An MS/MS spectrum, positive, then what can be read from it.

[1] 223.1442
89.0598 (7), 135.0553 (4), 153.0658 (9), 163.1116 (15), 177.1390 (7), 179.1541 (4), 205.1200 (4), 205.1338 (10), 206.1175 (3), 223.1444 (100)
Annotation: Composition C12H19N2O2+; not identified further. RT 3.2 min.
Annotated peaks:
223.1444 = C12H19N2O2+ (precursor)
206.1175 = C12H16NO2+ (NH3 lost)
205.1338 = C12H17N2O+ (H2O lost)
179.1541 = C11H19N2+ (CO2 lost)
177.1390 = C11H17N2+ (CH2O2 lost)
163.1116 = C11H15O+ (CH4N2O lost)
153.0658 = C7H9N2O2+ (C5H10 lost)
135.0553 = C7H7N2O+ (C5H12O lost)

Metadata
Source given for the study: environmental samples
Mass spectrometer: Q Exactive
Method: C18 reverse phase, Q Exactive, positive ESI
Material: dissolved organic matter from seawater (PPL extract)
Extract: solid phase extraction (PPL), methanol
Dataset: Lab ETNP 2017 and 2018
MassIVE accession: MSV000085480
